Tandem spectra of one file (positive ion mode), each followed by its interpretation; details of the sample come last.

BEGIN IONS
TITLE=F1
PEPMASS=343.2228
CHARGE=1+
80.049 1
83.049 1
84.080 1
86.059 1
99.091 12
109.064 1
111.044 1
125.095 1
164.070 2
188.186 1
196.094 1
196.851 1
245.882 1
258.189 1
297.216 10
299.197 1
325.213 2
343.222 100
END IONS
Ion C17H31N2O5+, likely [M+H]+ of C17H30N2O5; structure open. Estimated probability 0.75. Eluted at 3.7 min.
Peak assignments: 343.222 C17H31N2O5+ (precursor); 297.216 C16H29N2O3+ (loss of CH2O2); 164.070 C9H10NO2+; 125.095 C8H13O+; 111.044 C6H7O2+; 109.064 C7H9O+; 99.091 C5H11N2+; 86.059 C4H8NO+; 84.080 C5H10N+; 83.049 C5H7O+; 80.049 C5H6N+

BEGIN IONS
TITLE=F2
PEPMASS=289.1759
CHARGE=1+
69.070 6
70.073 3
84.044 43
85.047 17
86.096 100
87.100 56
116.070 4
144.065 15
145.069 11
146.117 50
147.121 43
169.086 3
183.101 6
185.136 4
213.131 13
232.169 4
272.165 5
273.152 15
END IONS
Ion C13H25N2O5+, likely [M+H]+ of C13H24N2O5; structure open. Estimated probability 0.92. Eluted at 3.7 min.
Peak assignments: 183.101 C10H15O3+; 146.117 C7H16NO2+; 144.065 C6H10NO3+; 116.070 C5H10NO2+; 86.096 C5H12N+; 84.044 C4H6NO+; 69.070 C5H9+

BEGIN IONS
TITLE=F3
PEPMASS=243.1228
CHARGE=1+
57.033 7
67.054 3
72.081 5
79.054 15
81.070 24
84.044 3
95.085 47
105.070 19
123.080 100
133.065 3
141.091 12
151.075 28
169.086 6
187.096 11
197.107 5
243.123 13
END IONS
Composition C12H19O5+; not identified further. Estimated probability 0.99. Eluted at 3.6 min.
Peak assignments: 243.123 C12H19O5+ (precursor); 187.096 C9H15O4+ (loss of C3H4O); 169.086 C9H13O3+ (loss of C3H6O2); 151.075 C9H11O2+ (loss of C3H8O3); 141.091 C8H13O2+; 123.080 C8H11O+; 105.070 C8H9+; 95.085 C7H11+; 81.070 C6H9+; 79.054 C6H7+; 57.033 C3H5O+

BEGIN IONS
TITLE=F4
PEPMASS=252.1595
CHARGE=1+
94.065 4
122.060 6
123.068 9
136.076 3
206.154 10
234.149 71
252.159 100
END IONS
Ion C14H22NO3+, likely [M+H]+ of C14H21NO3; structure open. Estimated probability 0.97. Eluted at 3.7 min.
Peak assignments: 252.159 C14H22NO3+ (precursor); 234.149 C14H20NO2+ (loss of H2O); 206.154 C13H20NO+ (loss of CH2O2); 136.076 C8H10NO+; 123.068 C7H9NO+•; 122.060 C7H8NO+; 94.065 C6H8N+

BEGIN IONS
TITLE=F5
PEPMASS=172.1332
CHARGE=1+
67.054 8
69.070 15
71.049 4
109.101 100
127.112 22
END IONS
Composition C9H18NO2+; not identified further. Estimated probability 1.00. Eluted at 3.7 min.
Peak assignments: 127.112 C8H15O+ (loss of CH3NO); 109.101 C8H13+ (loss of CH5NO2); 71.049 C4H7O+; 69.070 C5H9+; 67.054 C5H7+

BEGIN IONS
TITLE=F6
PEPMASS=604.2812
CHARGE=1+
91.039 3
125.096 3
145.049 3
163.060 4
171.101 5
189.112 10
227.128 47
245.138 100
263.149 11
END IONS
Ion C24H46NO16+, likely [M+NH4]+ of C24H42O16; structure open. Estimated probability 0.98. Eluted at 3.7 min.
Peak assignments: 263.149 C12H23O6+; 245.138 C12H21O5+; 227.128 C12H19O4+; 189.112 C9H17O4+; 171.101 C9H15O3+

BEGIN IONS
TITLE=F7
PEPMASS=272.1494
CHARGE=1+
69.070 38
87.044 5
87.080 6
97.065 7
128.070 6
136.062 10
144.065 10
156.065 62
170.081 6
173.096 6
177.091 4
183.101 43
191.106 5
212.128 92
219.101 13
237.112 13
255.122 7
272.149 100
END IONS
Best ion formula, uncertain: C13H22NO5+. Estimated probability 0.80. Eluted at 3.7 min.
Peak assignments: 272.149 C13H22NO5+ (precursor); 255.122 C13H19O5+ (loss of NH3); 237.112 C13H17O4+ (loss of H2O + NH3); 219.101 C13H15O3+ (loss of 2 H2O + NH3); 212.128 C11H18NO3+ (loss of C2H4O2); 191.106 C12H15O2+ (loss of CH7NO3); 183.101 C10H15O3+ (loss of C3H7NO2); 173.096 C12H13O+ (loss of CH9NO4); 170.081 C8H12NO3+; 156.065 C7H10NO3+; 144.065 C6H10NO3+; 128.070 C6H10NO2+; 97.065 C6H9O+; 87.080 C5H11O+; 87.044 C4H7O2+; 69.070 C5H9+

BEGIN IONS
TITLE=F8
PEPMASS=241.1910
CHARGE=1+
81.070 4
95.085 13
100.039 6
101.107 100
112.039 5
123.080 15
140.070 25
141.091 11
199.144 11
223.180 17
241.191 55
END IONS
Composition C13H25N2O2+; not identified further. Estimated probability 0.96. Eluted at 3.7 min.
Peak assignments: 241.191 C13H25N2O2+ (precursor); 223.180 C13H23N2O+ (loss of H2O); 199.144 C10H19N2O2+ (loss of C3H6); 141.091 C8H13O2+; 140.070 C7H10NO2+; 123.080 C8H11O+; 112.039 C5H6NO2+; 101.107 C5H13N2+; 100.039 C4H6NO2+; 95.085 C7H11+; 81.070 C6H9+

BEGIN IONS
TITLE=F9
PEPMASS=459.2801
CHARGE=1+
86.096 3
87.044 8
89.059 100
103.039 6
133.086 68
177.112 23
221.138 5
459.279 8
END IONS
decaethylene glycol, OCCOCCOCCOCCOCCOCCOCCOCCOCCOCCO; C20H42O11, [M+H]+. No standard was run. Estimated probability 0.91. Eluted at 3.7 min.
Candidates for C20H42O11 [M+H]+, with the chance of each: decaethylene glycol, OCCOCCOCCOCCOCCOCCOCCOCCOCCOCCO: 0.91; other: 0.09
Peak assignments: 459.279 C20H43O11+ (precursor); 221.138 C10H21O5+; 177.112 C8H17O4+; 133.086 C6H13O3+; 103.039 C4H7O3+; 89.059 C4H9O2+; 87.044 C4H7O2+

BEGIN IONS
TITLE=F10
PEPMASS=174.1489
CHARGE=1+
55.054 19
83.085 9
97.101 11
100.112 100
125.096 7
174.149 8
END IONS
Ion C9H20NO2+, likely [M+H]+ of C9H19NO2; structure open. Estimated probability 0.97. Eluted at 3.7 min.
Peak assignments: 174.149 C9H20NO2+ (precursor); 125.096 C8H13O+ (loss of CH7NO); 100.112 C6H14N+ (loss of C3H6O2); 97.101 C7H13+ (loss of C2H7NO2); 83.085 C6H11+ (loss of C3H9NO2); 55.054 C4H7+

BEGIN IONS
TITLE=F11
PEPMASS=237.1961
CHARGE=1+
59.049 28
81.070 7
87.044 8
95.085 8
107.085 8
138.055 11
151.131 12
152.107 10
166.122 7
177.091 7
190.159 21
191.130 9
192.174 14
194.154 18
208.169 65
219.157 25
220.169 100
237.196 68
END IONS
Best ion formula, uncertain: C14H25N2O+. Another ion of the same compound would help confirm this. Estimated probability 0.74. Eluted at 3.7 min.
Peak assignments: 237.196 C14H25N2O+ (precursor); 220.169 C14H22NO+ (loss of NH3); 208.169 C13H22NO+ (loss of CH3N); 194.154 C12H20NO+ (loss of C2H5N); 192.174 C13H22N+ (loss of CH3NO); 190.159 C13H20N+ (loss of CH5NO); 166.122 C10H16NO+ (loss of C4H9N); 152.107 C9H14NO+ (loss of C5H11N); 107.085 C8H11+; 95.085 C7H11+; 81.070 C6H9+; 59.049 C3H7O+

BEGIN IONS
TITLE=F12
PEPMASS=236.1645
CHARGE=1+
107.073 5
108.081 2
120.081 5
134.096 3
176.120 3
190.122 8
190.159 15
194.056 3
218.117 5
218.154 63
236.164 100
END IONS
Ion C14H22NO2+, likely [M+H]+ of C14H21NO2; structure open. Estimated probability 0.92. Eluted at 3.7 min.
Peak assignments: 236.164 C14H22NO2+ (precursor); 218.154 C14H20NO+ (loss of H2O); 190.159 C13H20N+ (loss of CH2O2); 190.122 C12H16NO+ (loss of C2H6O); 134.096 C9H12N+; 120.081 C8H10N+

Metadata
Instrument: Orbitrap Fusion Lumos
Preparation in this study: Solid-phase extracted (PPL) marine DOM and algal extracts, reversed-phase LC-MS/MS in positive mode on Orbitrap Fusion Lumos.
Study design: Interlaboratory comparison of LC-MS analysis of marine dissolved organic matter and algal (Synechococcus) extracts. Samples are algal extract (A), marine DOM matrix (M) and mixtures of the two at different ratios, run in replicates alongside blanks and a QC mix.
Material: algal extract
Method: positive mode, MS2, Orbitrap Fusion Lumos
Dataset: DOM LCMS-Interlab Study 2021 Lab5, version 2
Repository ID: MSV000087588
